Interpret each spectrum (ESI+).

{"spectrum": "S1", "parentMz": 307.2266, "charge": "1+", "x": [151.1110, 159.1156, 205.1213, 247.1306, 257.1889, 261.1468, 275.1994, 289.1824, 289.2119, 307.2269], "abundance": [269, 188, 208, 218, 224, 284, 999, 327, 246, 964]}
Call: Ion formula C19H31O3+; adduct and structure open. RT = 0.4 min.
Assigned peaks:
- 151.1110: C10H15O+
- 159.1156: C12H15+
- 205.1213: C13H17O2+
- 257.1889: C18H25O+ loss of CH6O2
- 275.1994: C18H27O2+ loss of CH4O
- 307.2269: C19H31O3+ precursor
Ranked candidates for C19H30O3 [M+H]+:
- 11% CCC=CCC1=C(CCCCCCCC(=O)OC)CCC1=O (in silico)
- 6% CCCC=CC1=C(CCCCCCCC(=O)OC)C(=O)CC1
- 3% CCC=CC=COC=CC=CCCCCCCCC(=O)OC
- 80% something else

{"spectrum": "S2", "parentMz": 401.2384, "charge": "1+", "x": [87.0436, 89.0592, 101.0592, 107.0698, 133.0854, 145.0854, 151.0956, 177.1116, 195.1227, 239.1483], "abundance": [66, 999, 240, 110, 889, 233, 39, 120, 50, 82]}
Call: C17H37O10+; most likely C17H36O10 as [M+H]+. No structure assigned. RT = 3.1 min.
Assigned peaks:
- 87.0436: C4H7O2+
- 89.0592: C4H9O2+
- 101.0592: C5H9O2+
- 107.0698: C4H11O3+
- 133.0854: C6H13O3+
- 145.0854: C7H13O3+
- 177.1116: C8H17O4+
- 195.1227: C8H19O5+
- 239.1483: C10H23O6+
Ranked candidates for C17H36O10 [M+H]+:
- 8% OCCOCCOCCOCCOCC(O)COCCOCCOCCO (in silico)
- 3% OCCOCCOCCOCCOCC(CO)OCCOCCOCCO (in silico)
- 89% something else

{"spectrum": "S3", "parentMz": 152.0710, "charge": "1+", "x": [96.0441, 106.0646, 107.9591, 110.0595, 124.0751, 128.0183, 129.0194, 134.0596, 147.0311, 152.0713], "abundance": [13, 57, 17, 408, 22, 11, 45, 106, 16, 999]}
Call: Ion formula C8H10NO2+; adduct and structure open. RT = 1.6 min.
Assigned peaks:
- 106.0646: C7H8N+ loss of CH2O2
- 110.0595: C6H8NO+ loss of C2H2O
- 124.0751: C7H10NO+ loss of CO
- 134.0596: C8H8NO+ loss of H2O
- 152.0713: C8H10NO2+ precursor

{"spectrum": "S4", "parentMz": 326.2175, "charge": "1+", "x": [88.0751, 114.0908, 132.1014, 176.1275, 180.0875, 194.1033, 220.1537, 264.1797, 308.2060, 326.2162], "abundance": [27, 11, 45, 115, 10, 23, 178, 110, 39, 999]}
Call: C14H32NO7+; most likely C14H31NO7 as [M+H]+. No structure assigned. RT = 0.7 min.
Assigned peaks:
- 88.0751: C4H10NO+
- 114.0908: C6H12NO+
- 132.1014: C6H14NO2+
- 176.1275: C8H18NO3+
- 220.1537: C10H22NO4+
- 264.1797: C12H26NO5+ loss of C2H6O2
- 308.2060: C14H30NO6+ loss of H2O
- 326.2162: C14H32NO7+ precursor
Ranked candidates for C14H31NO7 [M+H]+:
- 24% 2-[bis[2-[2-(2-hydroxyethoxy)ethoxy]ethyl]amino]ethanol, OCCOCCOCCN(CCO)CCOCCOCCO
- 16% OCCOCCOCCN(CCOCCO)CCOCCO
- 8% OCCOCCOCCNCCOCCOCCOCCO
- 5% OCCOCCOCCOCCN(CCO)CCOCCO
- 47% something else

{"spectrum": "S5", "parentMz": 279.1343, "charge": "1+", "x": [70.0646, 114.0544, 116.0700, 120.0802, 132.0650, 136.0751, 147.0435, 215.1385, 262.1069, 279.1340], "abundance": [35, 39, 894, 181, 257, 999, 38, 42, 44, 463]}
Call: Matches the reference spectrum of tyrosyl-proline. Formula C14H18N2O4, ion [M+H]+, structure C(N)(Cc1ccc(O)cc1)C(=O)N1CCCC1C(=O)O. RT = 1.9 min.
Assigned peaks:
- 70.0646: C4H8N+ pyrrolinium (proline/pyrrolidine immonium)
- 114.0544: C5H8NO2+ (piece *N1CCCC1C(=O)O)
- 116.0700: C5H10NO2+ (piece *N1CCCC1C(=O)O)
- 120.0802: C8H10N+ phenylalanine immonium
- 132.0650: C5H10NO3+
- 136.0751: C8H10NO+ tyrosine immonium
- 147.0435: C9H7O2+
- 262.1069: C14H16NO4+ loss of NH3
- 279.1340: C14H19N2O4+ precursor

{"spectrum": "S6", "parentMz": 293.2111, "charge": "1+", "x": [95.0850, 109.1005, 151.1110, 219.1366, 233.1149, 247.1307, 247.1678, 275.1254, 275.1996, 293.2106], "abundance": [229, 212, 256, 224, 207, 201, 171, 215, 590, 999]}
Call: Ion formula C18H29O3+; adduct and structure open. RT = 0.2 min.
Assigned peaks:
- 95.0850: C7H11+
- 109.1005: C8H13+
- 151.1110: C10H15O+
- 219.1366: C14H19O2+ loss of C4H10O
- 247.1678: C16H23O2+ loss of C2H6O
- 275.1996: C18H27O2+ loss of H2O
- 293.2106: C18H29O3+ precursor

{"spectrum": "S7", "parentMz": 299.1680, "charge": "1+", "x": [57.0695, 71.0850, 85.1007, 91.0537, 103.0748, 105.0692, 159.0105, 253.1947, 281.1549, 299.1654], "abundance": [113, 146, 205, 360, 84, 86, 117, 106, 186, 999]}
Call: C16H27O3S+; most likely C16H26O3S as [M+H]+. No structure assigned. RT = 0.2 min.
Assigned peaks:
- 57.0695: C4H9+
- 71.0850: C5H11+
- 85.1007: C6H13+
- 91.0537: C7H7+
- 103.0748: C5H11O2+
- 105.0692: C8H9+
- 159.0105: C6H7O3S+
- 281.1549: C16H25O2S+ loss of H2O
- 299.1654: C16H27O3S+ precursor

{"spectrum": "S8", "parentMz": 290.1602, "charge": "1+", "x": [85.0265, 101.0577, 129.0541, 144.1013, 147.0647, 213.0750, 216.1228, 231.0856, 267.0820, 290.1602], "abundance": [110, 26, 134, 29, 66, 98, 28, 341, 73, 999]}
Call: Ion formula C13H24NO6+; adduct and structure open. RT = 1.5 min.
Assigned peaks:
- 129.0541: C6H9O3+
- 144.1013: C7H14NO2+
- 147.0647: C6H11O4+
- 213.0750: C10H13O5+ loss of C3H11NO
- 216.1228: C10H18NO4+ loss of C3H6O2
- 231.0856: C10H15O6+ loss of C3H9N
- 290.1602: C13H24NO6+ precursor

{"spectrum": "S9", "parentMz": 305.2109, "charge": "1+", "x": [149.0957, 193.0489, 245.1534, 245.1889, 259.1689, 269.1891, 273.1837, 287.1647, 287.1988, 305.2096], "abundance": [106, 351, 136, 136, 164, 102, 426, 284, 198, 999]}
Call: Ion formula C19H29O3+; adduct and structure open. RT = 0.2 min.
Assigned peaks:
- 149.0957: C10H13O+
- 245.1534: C16H21O2+ loss of C3H8O
- 245.1889: C17H25O+ loss of C2H4O2
- 259.1689: C17H23O2+ loss of C2H6O
- 269.1891: C19H25O+ loss of 2 H2O
- 273.1837: C18H25O2+ loss of CH4O
- 287.1988: C19H27O2+ loss of H2O
- 305.2096: C19H29O3+ precursor

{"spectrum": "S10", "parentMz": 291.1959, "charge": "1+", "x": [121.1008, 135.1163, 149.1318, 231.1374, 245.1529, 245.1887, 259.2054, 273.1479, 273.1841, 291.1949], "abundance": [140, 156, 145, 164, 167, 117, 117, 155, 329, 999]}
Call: Ion formula C18H27O3+; adduct and structure open. RT = 0.5 min.
Assigned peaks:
- 121.1008: C9H13+
- 135.1163: C10H15+
- 149.1318: C11H17+
- 231.1374: C15H19O2+ loss of C3H8O
- 245.1529: C16H21O2+ loss of C2H6O
- 245.1887: C17H25O+ loss of CH2O2
- 273.1841: C18H25O2+ loss of H2O
- 291.1949: C18H27O3+ precursor

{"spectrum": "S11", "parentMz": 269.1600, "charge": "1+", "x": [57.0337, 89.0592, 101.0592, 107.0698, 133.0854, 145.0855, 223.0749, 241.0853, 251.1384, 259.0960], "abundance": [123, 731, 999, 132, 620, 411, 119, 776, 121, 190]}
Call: C11H25O7+; most likely C11H24O7 as [M+H]+. No structure assigned. Likely class: Glycerolipids. RT = 1.9 min.
Assigned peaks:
- 57.0337: C3H5O+
- 89.0592: C4H9O2+
- 101.0592: C5H9O2+
- 107.0698: C4H11O3+
- 133.0854: C6H13O3+
- 145.0855: C7H13O3+
Ranked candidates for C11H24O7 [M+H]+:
- 15% 1,3-bis[2-(2-hydroxyethoxy)ethoxy]propan-2-ol, OCCOCCOCC(O)COCCOCCO
- 8% OCCOCCOCCOCC(O)COCCO (in silico)
- 8% OCCOCCOCCOCCOCC(O)CO
- 4% 2-[2-[1,3-bis(2-hydroxyethoxy)propan-2-yloxy]ethoxy]ethanol, OCCOCCOC(COCCO)COCCO
- 65% something else

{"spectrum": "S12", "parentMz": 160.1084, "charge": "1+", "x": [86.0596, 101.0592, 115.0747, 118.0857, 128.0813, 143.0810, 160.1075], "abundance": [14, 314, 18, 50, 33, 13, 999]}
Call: C6H14N3O2+; most likely C6H13N3O2 as [M+H]+. No structure assigned. RT = 1.0 min.
Assigned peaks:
- 86.0596: C4H8NO+ loss of C2H6N2O
- 101.0592: C5H9O2+ loss of CH5N3
- 118.0857: C5H12NO2+ loss of CH2N2
- 128.0813: C5H10N3O+ loss of CH4O
- 143.0810: C6H11N2O2+ loss of NH3
- 160.1075: C6H14N3O2+ precursor
Ranked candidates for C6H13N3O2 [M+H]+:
- 37% Guanidinobutyric acid methyl ester, COC(=O)CCCNC(=N)N
- 7% delta-guanidinovaleric acid, N=C(N)NCCCCC(=O)O
- 56% something else

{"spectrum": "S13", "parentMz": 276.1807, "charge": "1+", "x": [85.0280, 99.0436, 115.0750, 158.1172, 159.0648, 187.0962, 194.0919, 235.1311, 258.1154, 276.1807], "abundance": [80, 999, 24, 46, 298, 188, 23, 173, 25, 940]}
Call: Ion formula C13H26NO5+; adduct and structure open. RT = 2.1 min.
Assigned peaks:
- 85.0280: C4H5O2+
- 99.0436: C5H7O2+
- 158.1172: C8H16NO2+
- 159.0648: C7H11O4+
- 187.0962: C9H15O4+ loss of C4H11NO
- 276.1807: C13H26NO5+ precursor

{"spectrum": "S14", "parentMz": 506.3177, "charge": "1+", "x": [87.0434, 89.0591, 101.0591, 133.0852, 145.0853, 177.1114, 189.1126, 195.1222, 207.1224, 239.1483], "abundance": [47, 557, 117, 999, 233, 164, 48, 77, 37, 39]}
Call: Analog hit: undecaethylene glycol | OCCOCCOCCOCCOCCOCCOCCOCCOCCOCCOCCO | [M+NH4]+ | delta -14.0157 | -CH2. So [M+NH4]+ of C21H44O12. The link is tentative. RT = 3.4 min.
Assigned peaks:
- 87.0434: C4H7O2+
- 89.0591: C4H9O2+
- 133.0852: C6H13O3+
- 177.1114: C8H17O4+
- 207.1224: C9H19O5+

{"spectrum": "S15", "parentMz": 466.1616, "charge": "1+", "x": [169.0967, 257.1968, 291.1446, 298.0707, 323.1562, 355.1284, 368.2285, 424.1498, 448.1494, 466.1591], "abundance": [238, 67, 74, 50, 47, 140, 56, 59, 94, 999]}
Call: C24H24N3O7+ fits the precursor and fragments; [M+H]+ of C24H23N3O7. Structure not assigned. RT = 2.7 min.
Assigned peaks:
- 169.0967: C8H13N2O2+
- 298.0707: C16H12NO5+
- 355.1284: C19H19N2O5+
- 448.1494: C24H22N3O6+ loss of H2O
- 466.1591: C24H24N3O7+ precursor

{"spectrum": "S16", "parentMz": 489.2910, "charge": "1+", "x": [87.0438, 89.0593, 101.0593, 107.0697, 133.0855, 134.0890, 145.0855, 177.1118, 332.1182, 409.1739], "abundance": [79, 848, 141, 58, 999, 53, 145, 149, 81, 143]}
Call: C21H45O12+; most likely C21H44O12 as [M+H]+. No structure assigned. RT = 3.4 min.
Assigned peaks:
- 87.0438: C4H7O2+
- 89.0593: C4H9O2+
- 101.0593: C5H9O2+
- 107.0697: C4H11O3+
- 133.0855: C6H13O3+
- 145.0855: C7H13O3+
- 177.1118: C8H17O4+
Ranked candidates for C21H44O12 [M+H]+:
- 6% OCCOCCOCCOCCOCCOCCOCC(O)COCCOCCOCCO (in silico)
- 4% OCCOCCOCCOCCOCCOCC(O)COCCOCCOCCOCCO (in silico)
- 90% something else

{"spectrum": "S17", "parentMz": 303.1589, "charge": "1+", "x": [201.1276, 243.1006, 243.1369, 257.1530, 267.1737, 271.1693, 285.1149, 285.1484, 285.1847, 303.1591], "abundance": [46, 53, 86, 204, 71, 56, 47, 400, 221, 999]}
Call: Ion formula C18H23O4+; adduct and structure open. RT = 0.3 min.
Assigned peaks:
- 201.1276: C14H17O+
- 243.1006: C15H15O3+ loss of C3H8O
- 243.1369: C16H19O2+ loss of C2H4O2
- 257.1530: C17H21O2+ loss of CH2O2
- 285.1484: C18H21O3+ loss of H2O
- 303.1591: C18H23O4+ precursor

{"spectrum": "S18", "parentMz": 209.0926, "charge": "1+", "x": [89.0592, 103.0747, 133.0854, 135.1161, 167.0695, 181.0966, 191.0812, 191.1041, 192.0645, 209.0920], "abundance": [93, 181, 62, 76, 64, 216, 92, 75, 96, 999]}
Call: Ion formula C10H13N2O3+; adduct and structure open. RT = 1.5 min.
Assigned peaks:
- 89.0592: C4H9O2+
- 167.0695: C9H11O3+ loss of CH2N2
- 181.0966: C9H13N2O2+ loss of CO
- 191.0812: C10H11N2O2+ loss of H2O
- 192.0645: C10H10NO3+ loss of NH3
- 209.0920: C10H13N2O3+ precursor

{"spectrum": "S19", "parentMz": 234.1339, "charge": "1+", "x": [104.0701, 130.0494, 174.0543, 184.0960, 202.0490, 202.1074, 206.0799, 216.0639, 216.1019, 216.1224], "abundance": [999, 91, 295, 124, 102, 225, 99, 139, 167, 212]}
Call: C10H20NO5+; most likely C10H19NO5 as [M+H]+. No structure assigned. RT = 2.8 min.
Assigned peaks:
- 104.0701: C4H10NO2+
- 130.0494: C5H8NO3+
- 184.0960: C9H14NO3+ loss of CH6O2
- 202.1074: C9H16NO4+ loss of CH4O
- 216.1224: C10H18NO4+ loss of H2O
Ranked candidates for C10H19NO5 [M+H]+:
- 30% Hopantenic acid, CC(C)(CO)C(O)C(=O)NCCCC(=O)O
- 27% Methyl pantothenate, COC(=O)CCNC(=O)C(O)C(C)(C)CO
- 4% COC(=O)C(C)NC(=O)C(O)C(C)(C)CO
- 39% something else

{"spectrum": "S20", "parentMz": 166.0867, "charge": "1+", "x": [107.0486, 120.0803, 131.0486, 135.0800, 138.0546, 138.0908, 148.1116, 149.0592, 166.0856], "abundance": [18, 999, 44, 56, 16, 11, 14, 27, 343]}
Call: Ion formula C9H12NO2+; adduct and structure open. Likely class: Carboxylic acids and derivatives. RT = 1.4 min.
Assigned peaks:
- 120.0803: C8H10N+ loss of CH2O2
- 131.0486: C9H7O+ loss of H2O + NH3
- 166.0856: C9H12NO2+ precursor

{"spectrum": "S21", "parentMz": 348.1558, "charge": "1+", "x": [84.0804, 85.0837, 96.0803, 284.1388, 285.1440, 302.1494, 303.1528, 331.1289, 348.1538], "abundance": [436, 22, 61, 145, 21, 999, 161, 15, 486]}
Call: C17H22N3O5+; most likely C17H21N3O5 as [M+H]+. No structure assigned. RT = 2.4 min.
Assigned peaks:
- 84.0804: C5H10N+
- 96.0803: C6H10N+
- 284.1388: C16H18N3O2+ loss of CH2O2 + H2O
- 302.1494: C16H20N3O3+ loss of CH2O2
- 348.1538: C17H22N3O5+ precursor

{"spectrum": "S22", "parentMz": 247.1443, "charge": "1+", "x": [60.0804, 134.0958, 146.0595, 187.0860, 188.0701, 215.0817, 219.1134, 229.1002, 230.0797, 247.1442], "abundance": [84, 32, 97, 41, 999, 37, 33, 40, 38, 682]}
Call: Ion formula C14H19N2O2+; adduct and structure open. RT = 2.7 min.
Assigned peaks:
- 60.0804: C3H10N+
- 146.0595: C9H8NO+
- 187.0860: C11H11N2O+ loss of C3H8O
- 188.0701: C11H10NO2+ loss of C3H9N
- 247.1442: C14H19N2O2+ precursor

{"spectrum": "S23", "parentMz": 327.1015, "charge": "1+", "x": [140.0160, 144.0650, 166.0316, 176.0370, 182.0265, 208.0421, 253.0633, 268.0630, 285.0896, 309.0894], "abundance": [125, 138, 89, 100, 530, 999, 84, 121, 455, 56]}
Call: C14H19N2O5S+; most likely C14H18N2O5S as [M+H]+. No structure assigned. RT = 3.3 min.
Assigned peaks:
- 140.0160: C6H6NOS+
- 144.0650: C6H10NO3+
- 166.0316: C8H8NOS+
- 176.0370: C6H10NO3S+
- 182.0265: C8H8NO2S+
- 208.0421: C10H10NO2S+
- 253.0633: C11H13N2O3S+ loss of C3H6O2
- 268.0630: C12H14NO4S+ loss of C2H5NO
- 285.0896: C12H17N2O4S+ loss of C2H2O
- 309.0894: C14H17N2O4S+ loss of H2O
Ranked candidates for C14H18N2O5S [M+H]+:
- 22% COC(=O)C(CSc1cc(NC(C)=O)ccc1O)NC(C)=O (in silico)
- 78% something else

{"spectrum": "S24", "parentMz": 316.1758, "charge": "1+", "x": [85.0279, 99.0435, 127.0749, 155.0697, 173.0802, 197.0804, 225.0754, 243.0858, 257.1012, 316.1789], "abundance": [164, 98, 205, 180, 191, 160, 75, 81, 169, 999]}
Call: Level 3: CAR 8:2;O2 | C15H25NO6 | [M+H]+. RT = 2.9 min.
Assigned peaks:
- 85.0279: C4H5O2+
- 99.0435: C5H7O2+
- 127.0749: C7H11O2+
- 155.0697: C8H11O3+
- 173.0802: C8H13O4+
- 197.0804: C10H13O4+
- 243.0858: C11H15O6+ loss of C4H11N
- 257.1012: C12H17O6+ loss of C3H9N

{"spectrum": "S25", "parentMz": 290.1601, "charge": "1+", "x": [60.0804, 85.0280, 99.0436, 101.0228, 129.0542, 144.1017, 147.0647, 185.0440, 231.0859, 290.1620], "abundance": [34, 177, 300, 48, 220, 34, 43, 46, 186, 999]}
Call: CAR 6:1;O2, C13H23NO6, [M+H]+; acylcarnitine by its class-specific fragments. RT = 2.4 min.
Assigned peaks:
- 60.0804: C3H10N+
- 85.0280: C4H5O2+
- 99.0436: C5H7O2+
- 101.0228: C4H5O3+
- 129.0542: C6H9O3+
- 144.1017: C7H14NO2+
- 147.0647: C6H11O4+
- 231.0859: C10H15O6+ loss of C3H9N
- 290.1620: C13H24NO6+ precursor

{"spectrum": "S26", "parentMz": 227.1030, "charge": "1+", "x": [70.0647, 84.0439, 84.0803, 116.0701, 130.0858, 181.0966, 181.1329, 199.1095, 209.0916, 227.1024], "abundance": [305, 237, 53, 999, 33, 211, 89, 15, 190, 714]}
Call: Level 2: PyroGlu-Pro | C10H14N2O4 | [M+H]+ | O=C1CCC(C(=O)N2CCCC2C(=O)O)N1. RT = 1.5 min.
Assigned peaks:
- 70.0647: C4H8N+ pyrrolinium (proline/pyrrolidine immonium)
- 84.0439: C4H6NO+ (piece *C1CCC(=O)N1)
- 84.0803: C5H10N+
- 116.0701: C5H10NO2+
- 181.0966: C9H13N2O2+ loss of CH2O2
- 209.0916: C10H13N2O3+ loss of H2O
- 227.1024: C10H15N2O4+ precursor

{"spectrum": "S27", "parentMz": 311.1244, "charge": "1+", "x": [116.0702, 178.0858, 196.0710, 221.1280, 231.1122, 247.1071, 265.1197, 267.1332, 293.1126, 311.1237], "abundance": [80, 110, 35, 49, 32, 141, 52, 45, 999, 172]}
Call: C14H19N2O6+; most likely C14H18N2O6 as [M+H]+. No structure assigned. RT = 1.6 min.
Assigned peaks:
- 116.0702: C5H10NO2+
- 178.0858: C10H12NO2+
- 221.1280: C12H17N2O2+ loss of C2H2O4
- 247.1071: C13H15N2O3+ loss of CH2O2 + H2O
- 267.1332: C13H19N2O4+ loss of CO2
- 293.1126: C14H17N2O5+ loss of H2O
- 311.1237: C14H19N2O6+ precursor
Ranked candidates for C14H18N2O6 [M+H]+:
- 14% O=C(O)CCCNC1=CC(=O)C(NCCCC(=O)O)=CC1=O
- 6% O=C(O)CCCCNC=CC1=CC(C(=O)O)=NC(C(=O)O)C1 (in silico)
- 80% something else

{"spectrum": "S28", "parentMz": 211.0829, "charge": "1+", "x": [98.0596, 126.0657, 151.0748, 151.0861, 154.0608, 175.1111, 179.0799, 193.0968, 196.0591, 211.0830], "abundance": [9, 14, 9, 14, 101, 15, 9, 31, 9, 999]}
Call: C8H11N4O3+; most likely C8H10N4O3 as [M+H]+. No structure assigned. RT = 2.4 min.
Assigned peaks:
- 98.0596: C5H8NO+
- 126.0657: C5H8N3O+ loss of C3H3NO2
- 154.0608: C6H8N3O2+ loss of C2H3NO
- 211.0830: C8H11N4O3+ precursor
Ranked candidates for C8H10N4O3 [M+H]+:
- 10% 1,3,7-trimethyluric acid, Cn1c(=O)c2c(nc(O)n2C)n(C)c1=O
- 4% 1,3,9-trimethyluric acid, Cn1c(=O)c2[nH]c(=O)n(C)c2n(C)c1=O
- 3% 1,7,9-trimethyl-3H-purine-2,6,8-trione, Cn1c(=O)[nH]c2c(c1=O)n(C)c(=O)n2C
- 83% something else

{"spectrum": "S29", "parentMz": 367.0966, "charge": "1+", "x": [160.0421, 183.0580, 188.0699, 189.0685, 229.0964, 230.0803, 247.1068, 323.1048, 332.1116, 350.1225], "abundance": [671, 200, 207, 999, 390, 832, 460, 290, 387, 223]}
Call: C16H19N2O6S+; most likely C16H18N2O6S as [M+H]+. No structure assigned. RT = 1.1 min.
Assigned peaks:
- 160.0421: C6H10NO2S+
- 183.0580: C8H11N2OS+
- 188.0699: C11H10NO2+
- 229.0964: C13H13N2O2+
- 230.0803: C13H12NO3+
- 247.1068: C13H15N2O3+
- 323.1048: C15H19N2O4S+ loss of CO2

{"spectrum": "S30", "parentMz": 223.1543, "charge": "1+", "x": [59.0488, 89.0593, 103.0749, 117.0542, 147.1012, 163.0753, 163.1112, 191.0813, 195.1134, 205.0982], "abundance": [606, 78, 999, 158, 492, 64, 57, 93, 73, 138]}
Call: C10H23O5+; most likely C10H22O5 as [M+H]+. No structure assigned. RT = 3.1 min.
Assigned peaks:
- 59.0488: C3H7O+
- 89.0593: C4H9O2+
- 103.0749: C5H11O2+
- 117.0542: C5H9O3+
- 147.1012: C7H15O3+ loss of C3H8O2
Ranked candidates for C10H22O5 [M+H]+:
- 19% Tetraglyme, COCCOCCOCCOCCOC
- 8% 1-[2-[2-(2-methoxyethoxy)ethoxy]ethoxy]propan-2-ol, COCCOCCOCCOCC(C)O
- 73% something else

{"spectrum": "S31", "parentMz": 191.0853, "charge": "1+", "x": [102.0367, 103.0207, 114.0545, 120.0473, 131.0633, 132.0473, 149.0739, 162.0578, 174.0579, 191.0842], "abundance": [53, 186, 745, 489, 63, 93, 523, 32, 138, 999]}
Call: C7H15N2O2S+; most likely C7H14N2O2S as [M+H]+. No structure assigned. RT = 1.2 min.
Assigned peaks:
- 102.0367: C4H8NS+ loss of C3H7NO2
- 103.0207: C4H7OS+ loss of C3H8N2O
- 114.0545: C5H8NO2+ loss of C2H7NS
- 120.0473: C4H10NOS+ loss of C3H5NO
- 131.0633: C5H11N2S+ loss of C2H4O2
- 132.0473: C5H10NOS+ loss of C2H5NO
- 149.0739: C5H13N2OS+ loss of C2H2O
- 162.0578: C6H12NO2S+ loss of CH3N
- 174.0579: C7H12NO2S+ loss of NH3
- 191.0842: C7H15N2O2S+ precursor
Ranked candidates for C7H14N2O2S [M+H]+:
- 38% S-[2-(3-aminopropanoylamino)ethyl] ethanethioate, CC(=O)SCCNC(=O)CCN
- 4% CC(=O)NCCC(=O)SCCN (in silico)
- 58% something else

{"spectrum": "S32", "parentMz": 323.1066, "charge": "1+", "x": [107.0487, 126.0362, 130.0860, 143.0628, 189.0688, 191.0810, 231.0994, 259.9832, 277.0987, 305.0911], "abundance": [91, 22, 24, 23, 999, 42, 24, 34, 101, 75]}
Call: Best ion formula, uncertain: C15H19N2O4S+. RT = 1.3 min.
Assigned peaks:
- 107.0487: C7H7O+
- 189.0688: C7H13N2O2S+
- 191.0810: C10H11N2O2+
- 277.0987: C14H17N2O2S+ loss of CH2O2

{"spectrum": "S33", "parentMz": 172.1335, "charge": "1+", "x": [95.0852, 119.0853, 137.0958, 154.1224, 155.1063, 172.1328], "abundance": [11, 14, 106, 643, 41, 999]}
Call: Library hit: gabapentin; C9H17NO2; [M+H]+; NCC1(CC(=O)O)CCCCC1. RT = 2.4 min.
Assigned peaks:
- 95.0852: C7H11+ loss of C2H7NO2
- 119.0853: C9H11+ loss of 2 H2O + NH3
- 137.0958: C9H13O+ loss of H2O + NH3
- 154.1224: C9H16NO+ loss of H2O
- 155.1063: C9H15O2+ loss of NH3
- 172.1328: C9H18NO2+ precursor

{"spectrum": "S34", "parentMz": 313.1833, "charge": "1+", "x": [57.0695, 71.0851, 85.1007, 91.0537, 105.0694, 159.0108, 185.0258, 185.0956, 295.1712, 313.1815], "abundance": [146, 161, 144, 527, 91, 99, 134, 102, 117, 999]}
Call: C17H29O3S+; most likely C17H28O3S as [M+H]+. No structure assigned. Likely class: Benzene and substituted derivatives. RT = 0.3 min.
Assigned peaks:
- 57.0695: C4H9+
- 71.0851: C5H11+
- 85.1007: C6H13+
- 91.0537: C7H7+
- 105.0694: C8H9+
- 159.0108: C6H7O3S+
- 185.0258: C8H9O3S+
- 295.1712: C17H27O2S+ loss of H2O
- 313.1815: C17H29O3S+ precursor

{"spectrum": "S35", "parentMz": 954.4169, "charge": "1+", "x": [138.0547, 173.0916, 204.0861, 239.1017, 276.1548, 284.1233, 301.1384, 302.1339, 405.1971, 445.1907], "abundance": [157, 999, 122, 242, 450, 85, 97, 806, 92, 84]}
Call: Level 3: related to the [M+H]+ ion of (NAG)(NAM)-AemG, CC(=O)NC1C(OC2C(CO)OC(O)C(NC(C)=O)C2OC(C)C(=O)NC(C)C(=O)NC(CCC(=O)NC(CCCC(N)C(=O)O)C(=O)NCC(=O)O)C(=O)O)OC(CO)C(O)C1O, with +C2H4 (+28.0313 Da). Likely C38H63N7O21, observed as [M+H]+. RT = 2.1 min.
Assigned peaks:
- 138.0547: C7H8NO2+
- 173.0916: C7H13N2O3+
- 204.0861: C8H14NO5+
- 239.1017: C11H15N2O4+
- 284.1233: C12H18N3O5+
- 301.1384: C13H21N2O6+
- 405.1971: C16H29N4O8+

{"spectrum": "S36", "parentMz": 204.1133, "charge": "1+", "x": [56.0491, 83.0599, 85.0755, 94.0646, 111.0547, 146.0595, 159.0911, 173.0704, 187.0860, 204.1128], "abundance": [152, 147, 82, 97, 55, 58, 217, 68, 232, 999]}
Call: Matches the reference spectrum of 4-Aminoantipyrine. Formula C11H13N3O, ion [M+H]+, structure Cc1c(N)c(=O)n(-c2ccccc2)n1C. RT = 2.3 min.
Assigned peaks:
- 56.0491: C3H6N+
- 83.0599: C4H7N2+
- 85.0755: C4H9N2+
- 94.0646: C6H8N+
- 111.0547: C5H7N2O+ loss of C6H7N
- 146.0595: C9H8NO+ loss of C2H6N2
- 159.0911: C10H11N2+ loss of CH3NO
- 173.0704: C10H9N2O+ loss of CH5N
- 187.0860: C11H11N2O+ loss of NH3
- 204.1128: C11H14N3O+ precursor

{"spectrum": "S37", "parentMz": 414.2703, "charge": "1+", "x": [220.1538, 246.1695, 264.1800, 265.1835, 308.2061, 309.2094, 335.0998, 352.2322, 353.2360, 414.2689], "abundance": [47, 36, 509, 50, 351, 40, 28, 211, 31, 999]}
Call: C18H40NO9+; most likely C18H39NO9 as [M+H]+. No structure assigned. RT = 2.1 min.
Assigned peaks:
- 220.1538: C10H22NO4+
- 264.1800: C12H26NO5+
- 308.2061: C14H30NO6+
- 352.2322: C16H34NO7+ loss of C2H6O2
- 414.2689: C18H40NO9+ precursor

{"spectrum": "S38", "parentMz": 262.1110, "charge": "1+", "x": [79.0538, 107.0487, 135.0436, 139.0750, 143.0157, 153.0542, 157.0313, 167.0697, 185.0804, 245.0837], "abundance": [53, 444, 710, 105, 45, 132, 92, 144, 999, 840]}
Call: Ion formula C11H20NO4S+; adduct and structure open. RT = 3.1 min.
Assigned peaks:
- 79.0538: C6H7+
- 107.0487: C7H7O+
- 135.0436: C8H7O2+
- 139.0750: C8H11O2+
- 143.0157: C6H7O2S+
- 153.0542: C8H9O3+
- 157.0313: C7H9O2S+
- 167.0697: C9H11O3+ loss of C2H9NOS
- 185.0804: C9H13O4+ loss of C2H7NS
- 245.0837: C11H17O4S+ loss of NH3

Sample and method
Source given for the study: environmental samples
Mass spectrometer: LTQ Orbitrap Elite
Sample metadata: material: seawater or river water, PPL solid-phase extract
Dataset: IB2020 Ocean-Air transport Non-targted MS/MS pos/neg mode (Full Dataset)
